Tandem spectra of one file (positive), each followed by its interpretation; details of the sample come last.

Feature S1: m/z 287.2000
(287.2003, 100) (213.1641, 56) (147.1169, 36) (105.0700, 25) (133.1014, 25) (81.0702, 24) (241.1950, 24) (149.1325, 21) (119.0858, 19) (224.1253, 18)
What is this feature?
The ion is C19H27O2+. (p = 0.99). Eluted at 325 s.
Peak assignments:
81.0702 = C6H9+
105.0700 = C8H9+
119.0858 = C9H11+
133.1014 = C10H13+
147.1169 = C11H15+
149.1325 = C11H17+
213.1641 = C16H21+ loss of C3H6O2
241.1950 = C18H25+ loss of CH2O2
287.2003 = C19H27O2+ precursor

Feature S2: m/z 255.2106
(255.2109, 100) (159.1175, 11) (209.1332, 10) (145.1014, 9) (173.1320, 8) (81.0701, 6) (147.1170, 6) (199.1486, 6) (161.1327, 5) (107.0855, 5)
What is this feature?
The ion is C19H27+. (p = 1.00). Eluted at 269 s.
Peak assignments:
81.0701 = C6H9+
107.0855 = C8H11+
145.1014 = C11H13+
147.1170 = C11H15+
159.1175 = C12H15+ loss of C7H12
161.1327 = C12H17+ loss of C7H10
173.1320 = C13H17+ loss of C6H10
199.1486 = C15H19+ loss of C4H8
255.2109 = C19H27+ precursor

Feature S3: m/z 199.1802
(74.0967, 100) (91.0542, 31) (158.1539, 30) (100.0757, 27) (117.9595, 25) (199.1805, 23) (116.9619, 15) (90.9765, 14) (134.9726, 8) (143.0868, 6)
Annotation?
Ion C11H23N2O+, likely [M+H]+ of C11H22N2O; structure open. Likely class: Organic carbonic acids and derivatives. (p = 0.93). Eluted at 335 s.
Possible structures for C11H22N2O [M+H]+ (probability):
3-cyclohexyl-1,1-diethylurea, CCN(CC)C(=O)NC1CCCCC1, p=0.38
something else, p=0.62
Peak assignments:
74.0967 = C4H12N+
91.0542 = C7H7+
100.0757 = C5H10NO+ loss of C6H13N
158.1539 = C9H20NO+ loss of C2H3N
199.1805 = C11H23N2O+ precursor

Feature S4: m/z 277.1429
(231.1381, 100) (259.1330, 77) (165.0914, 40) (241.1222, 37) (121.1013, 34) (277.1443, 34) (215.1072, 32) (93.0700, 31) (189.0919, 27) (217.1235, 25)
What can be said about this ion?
The ion is C16H21O4+. (p = 0.99). Eluted at 303 s.
Possible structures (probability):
CC1=C(C)C(=O)C(CCC2(C)CCC(=O)O2)=C(C)C1=O as [M+H]+, p=0.17
Tocopheronic acid, CC1=C(C)C(=O)C(CCC(C)(O)CCC(=O)O)=C(C)C1=O as [M+H-H2O]+, p=0.11
CC(=CCC1=C(C)C(=O)C(C)=C(C)C1=O)CCC(=O)O as [M+H]+, p=0.09
something else, p=0.63
Peak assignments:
93.0700 = C7H9+
121.1013 = C9H13+
165.0914 = C10H13O2+
189.0919 = C12H13O2+ loss of C4H8O2
215.1072 = C14H15O2+ loss of C2H6O2
217.1235 = C14H17O2+ loss of C2H4O2
231.1381 = C15H19O2+ loss of CH2O2
241.1222 = C16H17O2+ loss of 2 H2O
259.1330 = C16H19O3+ loss of H2O
277.1443 = C16H21O4+ precursor

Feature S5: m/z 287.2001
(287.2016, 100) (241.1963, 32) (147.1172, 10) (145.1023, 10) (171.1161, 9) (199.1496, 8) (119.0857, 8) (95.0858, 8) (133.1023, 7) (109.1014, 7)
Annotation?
The ion is C19H27O2+. (p = 0.95). Eluted at 281 s.
Possible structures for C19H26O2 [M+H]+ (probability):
C=CC1=CCC2C(=C1)CCC1C(C)(C(=O)O)CCCC21C, p=0.10
CC(C)c1ccc2c(c1)CCC1CC(C)(C(=O)O)CCC21, p=0.05
CC(C)c1ccc2c(c1)CCC1C2CCCC1(C)C(=O)O, p=0.04
something else, p=0.81
Peak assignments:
95.0858 = C7H11+
109.1014 = C8H13+
119.0857 = C9H11+
133.1023 = C10H13+
145.1023 = C11H13+
147.1172 = C11H15+
171.1161 = C13H15+
241.1963 = C18H25+ loss of CH2O2
287.2016 = C19H27O2+ precursor

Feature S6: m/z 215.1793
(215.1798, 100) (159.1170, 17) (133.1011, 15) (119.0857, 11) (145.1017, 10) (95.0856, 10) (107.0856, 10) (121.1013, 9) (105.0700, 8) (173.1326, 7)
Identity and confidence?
The ion is C16H23+. (p = 1.00). Eluted at 343 s.
Peak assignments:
95.0856 = C7H11+
105.0700 = C8H9+
107.0856 = C8H11+
119.0857 = C9H11+ loss of C7H12
121.1013 = C9H13+ loss of C7H10
133.1011 = C10H13+ loss of C6H10
145.1017 = C11H13+ loss of C5H10
159.1170 = C12H15+ loss of C4H8
173.1326 = C13H17+ loss of C3H6
215.1798 = C16H23+ precursor

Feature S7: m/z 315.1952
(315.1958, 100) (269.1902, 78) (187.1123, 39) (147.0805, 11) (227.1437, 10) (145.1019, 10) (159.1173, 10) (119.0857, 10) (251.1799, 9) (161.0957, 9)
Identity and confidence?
The ion is C20H27O3+. (p = 1.00). Eluted at 324 s.
Peak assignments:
119.0857 = C9H11+
145.1019 = C11H13+
147.0805 = C10H11O+
159.1173 = C12H15+
161.0957 = C11H13O+
187.1123 = C13H15O+
227.1437 = C16H19O+ loss of C4H8O2
251.1799 = C19H23+ loss of CH2O2 + H2O
269.1902 = C19H25O+ loss of CH2O2
315.1958 = C20H27O3+ precursor

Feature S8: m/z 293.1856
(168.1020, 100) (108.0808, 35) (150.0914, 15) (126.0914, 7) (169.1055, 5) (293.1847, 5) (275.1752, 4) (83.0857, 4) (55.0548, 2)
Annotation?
The ion is C16H25N2O3+. (p = 0.98). Eluted at 292 s.
Peak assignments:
108.0808 = C7H10N+
126.0914 = C7H12NO+
150.0914 = C9H12NO+
168.1020 = C9H14NO2+
275.1752 = C16H23N2O2+ loss of H2O
293.1847 = C16H25N2O3+ precursor

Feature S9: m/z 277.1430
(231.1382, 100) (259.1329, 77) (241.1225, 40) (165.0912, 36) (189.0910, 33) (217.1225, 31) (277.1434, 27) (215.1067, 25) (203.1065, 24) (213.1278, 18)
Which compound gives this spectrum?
Ion C16H21O4+, likely [M+H]+ of C16H20O4; structure open. (p = 0.85). Eluted at 249 s.
Possible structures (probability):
CC1=C(C)C(=O)C(CCC2(C)CCC(=O)O2)=C(C)C1=O as [M+H]+, p=0.21
CC(=CCC1=C(C)C(=O)C(C)=C(C)C1=O)CCC(=O)O as [M+H]+, p=0.16
Tocopheronic acid, CC1=C(C)C(=O)C(CCC(C)(O)CCC(=O)O)=C(C)C1=O as [M+H-H2O]+, p=0.07
something else, p=0.56
Peak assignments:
165.0912 = C10H13O2+
189.0910 = C12H13O2+ loss of C4H8O2
203.1065 = C13H15O2+ loss of C3H6O2
213.1278 = C15H17O+ loss of CH2O2 + H2O
215.1067 = C14H15O2+ loss of C2H6O2
217.1225 = C14H17O2+ loss of C2H4O2
231.1382 = C15H19O2+ loss of CH2O2
241.1225 = C16H17O2+ loss of 2 H2O
259.1329 = C16H19O3+ loss of H2O
277.1434 = C16H21O4+ precursor

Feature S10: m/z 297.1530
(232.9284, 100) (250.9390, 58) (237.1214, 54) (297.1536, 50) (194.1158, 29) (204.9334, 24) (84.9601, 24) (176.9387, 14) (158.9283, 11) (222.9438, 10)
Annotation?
No confident match or formula. Eluted at 158 s.

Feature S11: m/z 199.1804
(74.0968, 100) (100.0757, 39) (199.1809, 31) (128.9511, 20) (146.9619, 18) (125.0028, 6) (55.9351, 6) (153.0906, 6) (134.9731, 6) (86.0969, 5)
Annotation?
Ion C11H23N2O+, likely [M+H]+ of C11H22N2O; structure open. Likely class: Organic carbonic acids and derivatives. (p = 0.95). Eluted at 147 s.
Possible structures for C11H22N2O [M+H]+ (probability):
3-cyclohexyl-1,1-diethylurea, CCN(CC)C(=O)NC1CCCCC1, p=0.18
something else, p=0.82
Peak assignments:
74.0968 = C4H12N+
86.0969 = C5H12N+
100.0757 = C5H10NO+ loss of C6H13N
199.1809 = C11H23N2O+ precursor

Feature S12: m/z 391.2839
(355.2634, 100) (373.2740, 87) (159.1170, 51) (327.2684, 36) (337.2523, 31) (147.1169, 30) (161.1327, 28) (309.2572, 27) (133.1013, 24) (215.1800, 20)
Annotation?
Ion C24H39O4+, likely [M+H]+ of C24H38O4; structure open. Likely class: Steroids and steroid derivatives. (p = 0.80). Eluted at 312 s.
Possible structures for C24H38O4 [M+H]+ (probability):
CC(CCC(=O)O)C1CCC2C3CC(=O)C4CC(O)CCC4(C)C3CCC12C, p=0.09
3beta,7beta-Dihydroxychol-5-en-24-oic Acid, CC(CCC(=O)O)C1CCC2C3C(O)C=C4CC(O)CCC4(C)C3CCC12C, p=0.05
something else, p=0.86
Peak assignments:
133.1013 = C10H13+
147.1169 = C11H15+
159.1170 = C12H15+
161.1327 = C12H17+
215.1800 = C16H23+
309.2572 = C23H33+ loss of CH6O4
327.2684 = C23H35O+ loss of CH2O2 + H2O
337.2523 = C24H33O+ loss of 3 H2O
355.2634 = C24H35O2+ loss of 2 H2O
373.2740 = C24H37O3+ loss of H2O

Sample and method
Organism or sample type: Rattus norvegicus
Acquired on: Q Exactive
Preparation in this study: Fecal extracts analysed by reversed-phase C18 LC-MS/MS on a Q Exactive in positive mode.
Material: feces
Treatment: control diet
Setting: chronic disruption of rhythms
Data set: ONR Primary - Rat - fecal
MassIVE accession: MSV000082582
